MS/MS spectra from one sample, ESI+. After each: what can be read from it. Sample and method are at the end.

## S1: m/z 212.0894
70.065 (730, C4H8N+), 84.081 (196, C5H10N+), 87.044 (594, C4H7O2+), 108.044 (306, C6H6NO+), 110.060 (97, C6H8NO+), 110.071 (94), 116.071 (158, C5H10NO2+), 125.071 (134), 126.055 (536, C6H8NO2+), 152.071 (130, C8H10NO2+), 165.114 (126), 166.098 (87), 167.118 (104), 168.066 (107), 194.081 (507), 195.075 (185), 195.112 (361), 212.088 (999, C8H15NNaO4+ (precursor))
Result: C8H15NNaO4+; most likely C8H15NO4 as [M+Na]+. No structure assigned. This ion alone may not settle the call. It comes off at 0.4 min.

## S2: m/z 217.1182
56.050 (35, C3H6N+), 70.065 (147, C4H8N+ pyrrolinium (proline/pyrrolidine immonium)), 74.060 (374, C3H8NO+), 84.081 (55, C5H10N+), 86.060 (38), 116.070 (999, C5H10NO2+ from *N1CCCC1C(=O)O), 117.074 (59), 129.102 (31, C6H13N2O+), 154.086 (38, C8H12NO2+), 172.097 (33, C8H14NO3+), 199.107 (57, C9H15N2O3+), 200.091 (31), 217.118 (170, C9H17N2O4+ (precursor))
Result: Neutral formula C9H16N2O4 ([M+H]+); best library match H-thr-pro-oh, SMILES CC(O)C(N)C(=O)N1CCCC1C(=O)O. It comes off at 0.4 min.

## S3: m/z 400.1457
70.065 (93, C4H8N+), 72.081 (32), 81.034 (45, C5H5O+), 84.081 (85, C5H10N+), 86.096 (37), 99.044 (38), 116.071 (67, C5H10NO2+), 117.055 (82, C5H9O3+), 129.102 (38), 130.086 (40, C6H12NO2+), 136.062 (999, C5H6N5+), 137.046 (135, C5H5N4O+), 137.067 (44), 153.041 (150, C5H5N4O2+), 268.104 (92, C10H14N5O4+), 400.143 (33, C15H22N5O8+ (precursor))
Result: C15H22N5O8+; most likely C15H21N5O8 as [M+H]+. No structure assigned. It comes off at 0.5 min.
Candidates for C15H21N5O8 [M+H]+, with the chance of each: 0.15 Nc1ncnc2c1ncn2C1OC(COC2OC(CO)C(O)C2O)C(O)C1O | 0.11 Nc1ncnc2c1ncn2C1OC(CO)C(O)C1OC1OC(CO)C(O)C1O | 0.04 Nc1ncnc2c1ncn2C1OC(CO)C(OC2OC(CO)C(O)C2O)C1O | 0.04 Nc1ncnc2c1ncn2C1OC(COC2OCC(O)C(O)C2O)C(O)C1O | 0.03 OCC1OC(Nc2ncnc3c2ncn3C2OC(CO)C(O)C2O)C(O)C1O | 0.63 not listed

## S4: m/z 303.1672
70.065 (264, C4H8N+), 72.081 (890, C4H10N+), 75.056 (116, C2H7N2O+), 84.081 (340, C5H10N+), 86.097 (999, C5H12N+), 87.055 (134, C3H7N2O+), 110.071 (299, C5H8N3+), 114.066 (145, C4H8N3O+), 116.071 (350, C5H10NO2+), 129.102 (201, C6H13N2O+), 133.061 (653, C4H9N2O3+), 141.066 (161, C6H9N2O2+), 143.118 (951, C7H15N2O+), 159.077 (171, C6H11N2O3+), 171.113 (206, C8H15N2O2+), 171.149 (151, C9H19N2O+), 187.071 (119, C7H11N2O4+), 187.108 (111, C8H15N2O3+)
Result: C12H23N4O5+; most likely C12H22N4O5 as [M+H]+. No structure assigned. It comes off at 0.5 min.

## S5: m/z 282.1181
70.066 (86, C4H8N+), 72.082 (49, C4H10N+), 74.060 (37), 84.081 (110, C5H10N+), 86.097 (38), 87.044 (52, C4H7O2+), 114.066 (43, C4H8N3O+), 120.081 (56, C8H10N+), 136.062 (541, C5H6N5+), 137.046 (158, C5H5N4O+), 150.077 (999, C6H8N5+), 151.063 (39), 151.082 (53), 152.070 (37), 166.072 (816, C6H8N5O+), 167.076 (50), 168.113 (55, C8H14N3O+), 282.117 (135, C11H16N5O4+ (precursor))
Result: Composition C11H16N5O4+; not identified further. It comes off at 0.5 min.

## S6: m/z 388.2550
70.065 (186, C4H8N+), 72.081 (367, C4H10N+), 84.044 (99, C4H6NO+), 84.081 (175, C5H10N+), 86.097 (813, C5H12N+), 115.087 (111, C5H11N2O+), 116.071 (146, C5H10NO2+), 120.081 (999, C8H10N+), 129.102 (109, C6H13N2O+), 148.060 (162, C5H10NO4+), 159.076 (418, C6H11N2O3+), 166.086 (855, C9H12NO2+), 176.103 (331, C6H14N3O3+), 185.165 (429, C10H21N2O+), 196.144 (120, C10H18N3O+), 197.128 (112, C10H17N2O2+), 213.160 (195, C11H21N2O2+), 258.145 (85, C11H20N3O4+)
Result: C17H34N5O5+; most likely C17H33N5O5 as [M+H]+. No structure assigned. It comes off at 0.6 min.
Candidates for C17H33N5O5 [M+H]+, with the chance of each: 0.14 CC(C)CC(N)C(=O)NC(C(=O)NC(CCCNC(N)=O)C(=O)O)C(C)C (in silico) | 0.04 CCC(C)C(N)C(=O)NC(C(=O)NC(CCCNC(N)=O)C(=O)O)C(C)C (in silico) | 0.82 not listed

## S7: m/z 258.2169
70.065 (126, C4H8N+), 72.081 (87, C4H10N+), 84.044 (43, C4H6NO+), 84.081 (118, C5H10N+), 86.097 (131, C5H12N+), 100.076 (673, C5H10NO+), 101.079 (33), 114.091 (130, C6H12NO+), 116.071 (35, C5H10NO2+), 128.107 (814, C7H14NO+), 129.102 (54, C6H13N2O+), 129.111 (53), 130.086 (65, C6H12NO2+), 142.123 (92, C8H16NO+), 239.103 (33), 241.191 (57, C13H25N2O2+), 242.066 (34), 258.217 (999, C13H28N3O2+ (precursor))
Result: Tentative composition C13H28N3O2+. It comes off at 0.6 min.

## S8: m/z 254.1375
60.045 (59, C2H6NO+), 69.070 (34), 70.065 (60, C4H8N+), 72.081 (34), 84.081 (93, C5H10N+), 87.044 (36), 105.070 (540, C8H9+), 106.073 (45), 120.081 (102, C8H10N+), 134.096 (89, C9H12N+), 140.034 (400, C6H6NO3+), 166.086 (91, C9H12NO2+), 195.113 (54), 209.128 (50), 218.118 (46, C13H16NO2+), 236.128 (999, C13H18NO3+), 237.131 (178), 254.140 (124, C13H20NO4+ (precursor))
Result: C13H20NO4+; most likely C13H19NO4 as [M+H]+. No structure assigned. It comes off at 0.9 min.

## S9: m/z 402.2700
70.065 (234, C4H8N+), 72.081 (330, C4H10N+), 84.045 (49, C4H6NO+), 84.081 (232, C5H10N+), 86.097 (999, C5H12N+), 115.087 (110, C5H11N2O+), 116.071 (288, C5H10NO2+), 129.102 (57, C6H13N2O+), 133.097 (55), 159.077 (382, C6H11N2O3+), 176.103 (322, C6H14N3O3+), 187.071 (82), 188.072 (57), 199.181 (400, C11H23N2O+), 200.184 (53), 227.176 (180, C12H23N2O2+), 272.160 (151, C12H22N3O4+), 289.188 (70, C12H25N4O4+)
Result: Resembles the [M+H]+ spectrum of leucylisoleucylarginine (CCC(C)C(NC(=O)C(N)CC(C)C)C(=O)NC(CCCN=C(N)N)C(=O)O, m/z 401.2871); the precursor differs by +O -HN. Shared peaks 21, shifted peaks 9. Likely C18H35N5O5, observed as [M+H]+. Most simply NH replaced by O (such as amide to acid), position undetermined. The formula is firmer than the structure. It comes off at 1.0 min.

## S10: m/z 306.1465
56.050 (81, C3H6N+), 70.066 (220, C4H8N+), 72.081 (494, C4H10N+), 84.045 (73, C4H6NO+), 84.081 (273, C5H10N+), 86.097 (199, C5H12N+), 104.053 (188, C4H10NS+), 116.071 (179, C5H10NO2+), 120.081 (92, C8H10N+), 129.012 (91, C4H5N2OS+), 129.102 (999, C6H13N2O+), 133.032 (170, C5H9O2S+), 146.060 (58, C9H8NO+), 150.059 (480, C5H12NO2S+), 157.097 (194, C7H13N2O2+), 188.071 (157), 289.115 (186), 306.142 (159)
Result: C12H24N3O4S+; most likely C12H23N3O4S as [M+H]+. No structure assigned. Likely class: Carboxylic acids and derivatives. It comes off at 1.0 min.
Candidates for C12H23N3O4S [M+H]+, with the chance of each: 0.23 Val-Gly-Met, CSCCC(NC(=O)CNC(=O)C(N)C(C)C)C(=O)O | 0.10 Gly-Val-Met, CSCCC(NC(=O)C(NC(=O)CN)C(C)C)C(=O)O | 0.67 not listed

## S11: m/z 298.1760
70.065 (541, C4H8N+), 72.081 (261, C4H10N+), 84.081 (999, C5H10N+), 86.097 (401, C5H12N+), 87.044 (172, C4H7O2+), 98.096 (160, C6H12N+), 110.071 (346, C5H8N3+), 116.071 (300, C5H10NO2+), 122.071 (239, C6H8N3+), 130.086 (156, C6H12NO2+), 136.076 (247, C8H10NO+), 146.060 (235, C9H8NO+), 197.126 (190), 199.108 (165, C9H15N2O3+), 222.078 (266), 246.075 (167), 264.087 (237), 298.176 (395, C14H24N3O4+ (precursor))
Result: Tentative composition C14H24N3O4+. It comes off at 1.0 min.

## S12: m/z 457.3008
70.065 (176, C4H8N+), 72.081 (65, C4H10N+), 84.081 (61, C5H10N+), 86.097 (456, C5H12N+), 116.071 (999, C5H10NO2+), 117.074 (56), 129.102 (61, C6H13N2O+), 229.155 (870, C11H21N2O3+), 230.158 (105)
Result: Composition C22H41N4O6+; not identified further. It comes off at 1.0 min.

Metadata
Source: Mus musculus
Instrument: Q Exactive
Study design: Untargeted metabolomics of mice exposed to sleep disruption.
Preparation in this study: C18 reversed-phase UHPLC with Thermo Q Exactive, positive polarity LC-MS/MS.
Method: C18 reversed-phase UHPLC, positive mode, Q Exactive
Strain: C57BL/6N
Treatment: sleep disruption (group not specified)
Title: ONR MouseStudy
